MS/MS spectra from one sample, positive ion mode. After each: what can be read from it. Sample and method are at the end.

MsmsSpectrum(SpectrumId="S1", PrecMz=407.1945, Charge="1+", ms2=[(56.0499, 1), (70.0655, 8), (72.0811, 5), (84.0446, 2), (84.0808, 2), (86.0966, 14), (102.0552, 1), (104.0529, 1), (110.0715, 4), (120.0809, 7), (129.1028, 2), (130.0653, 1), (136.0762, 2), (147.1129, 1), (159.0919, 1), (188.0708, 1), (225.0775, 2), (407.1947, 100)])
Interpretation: Ion C22H28N2NaO4+, likely [M+Na]+ of C22H28N2O4; structure open. Another ion of the same compound would help confirm this. RT = 190 s

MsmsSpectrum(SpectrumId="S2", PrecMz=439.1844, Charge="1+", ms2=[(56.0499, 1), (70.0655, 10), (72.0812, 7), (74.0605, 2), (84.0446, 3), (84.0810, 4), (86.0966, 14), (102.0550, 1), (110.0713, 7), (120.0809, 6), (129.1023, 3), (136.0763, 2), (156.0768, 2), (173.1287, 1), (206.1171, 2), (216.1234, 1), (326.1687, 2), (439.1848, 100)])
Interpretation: Ion C22H28N2NaO6+, likely [M+Na]+ of C22H28N2O6; structure open. Likely class: Phenols. Another ion of the same compound would help confirm this. RT = 160 s

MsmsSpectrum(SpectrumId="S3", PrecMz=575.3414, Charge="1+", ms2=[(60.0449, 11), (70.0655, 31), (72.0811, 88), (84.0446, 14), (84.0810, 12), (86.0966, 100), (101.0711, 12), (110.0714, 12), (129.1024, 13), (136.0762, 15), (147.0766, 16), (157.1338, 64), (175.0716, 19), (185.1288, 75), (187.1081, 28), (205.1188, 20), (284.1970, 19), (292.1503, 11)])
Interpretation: Ion C25H47N6O9+, likely [M+H]+ of C25H46N6O9; structure open. RT = 155 s.
Ranked candidates for C25H46N6O9 [M+H]+: CC(C)CC(NC(=O)C(C)N)C(=O)NC(C(=O)NC(CO)C(=O)NC(CO)C(=O)NC(C(=O)O)C(C)C)C(C)C (in silico) 0.15; other 0.85

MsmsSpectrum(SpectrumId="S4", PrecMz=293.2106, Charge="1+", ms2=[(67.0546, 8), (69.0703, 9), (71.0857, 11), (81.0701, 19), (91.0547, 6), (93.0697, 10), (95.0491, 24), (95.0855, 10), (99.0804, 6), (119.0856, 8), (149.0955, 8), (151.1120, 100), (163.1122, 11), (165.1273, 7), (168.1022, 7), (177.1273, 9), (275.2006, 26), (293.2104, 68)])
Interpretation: Peaks explained: 163.1122 C11H15O+, 151.1120 C10H15O+, 95.0491 C6H7O+, 81.0701 C6H9+. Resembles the [M+H-H2O]+ spectrum of FA 18:3;O (m/z 277.2162); the precursor differs by +O. 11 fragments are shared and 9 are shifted. Ion formula C18H29O3+. The scaffold is a hypothesis. RT = 289 s

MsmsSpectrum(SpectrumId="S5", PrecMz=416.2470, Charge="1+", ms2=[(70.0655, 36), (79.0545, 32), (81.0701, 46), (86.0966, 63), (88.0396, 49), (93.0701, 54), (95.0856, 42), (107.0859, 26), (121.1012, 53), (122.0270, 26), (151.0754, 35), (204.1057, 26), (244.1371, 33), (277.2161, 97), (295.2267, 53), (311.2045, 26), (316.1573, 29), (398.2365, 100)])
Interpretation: Main product ions: 398.2365 C21H36NO4S+, 295.2267 C18H31O3+, 277.2161 C18H29O2+, 121.1012 C9H13+, 93.0701 C7H9+, 86.0966 C5H12N+. Ion C21H38NO5S+, likely [M+H]+ of C21H37NO5S; structure open. RT = 236 s.
Ranked candidates for C21H37NO5S [M+H]+: CCCCCC(O)C(C=C=CCCCCCCCC(=O)O)SCC(N)C(=O)O (in silico) 0.10; other 0.90

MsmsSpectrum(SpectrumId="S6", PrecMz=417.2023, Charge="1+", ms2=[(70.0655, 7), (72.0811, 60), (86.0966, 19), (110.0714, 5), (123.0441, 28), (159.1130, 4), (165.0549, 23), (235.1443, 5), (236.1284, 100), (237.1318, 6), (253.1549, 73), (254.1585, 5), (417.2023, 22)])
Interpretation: Ion C22H29N2O6+, likely [M+H]+ of C22H28N2O6; structure open. Likely class: Phenols. RT = 160 s.
Ranked candidates for C22H28N2O6 [M+H]+: O=C(CCc1ccc(O)c(O)c1)NCCCCNC(=O)CCc1ccc(O)c(O)c1 (in silico) 0.20; O=C(CCc1ccc(O)cc1O)NCCCCNC(=O)CCc1ccc(O)cc1O 0.04; other 0.76

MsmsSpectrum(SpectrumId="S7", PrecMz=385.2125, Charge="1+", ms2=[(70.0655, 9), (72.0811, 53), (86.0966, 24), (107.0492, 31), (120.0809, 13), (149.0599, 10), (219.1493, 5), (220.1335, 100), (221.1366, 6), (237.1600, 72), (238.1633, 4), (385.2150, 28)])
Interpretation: Composition C22H29N2O4+; not identified further. RT = 189 s

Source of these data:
Species: Mus musculus
Instrument: Q Exactive
Run details: extract: methanol-water (1:1); material: colon; method: reverse phase C18, positive ESI, Q Exactive
Dataset: ABX 3D Mouse Plates 1-16
Keywords: 3DMouse
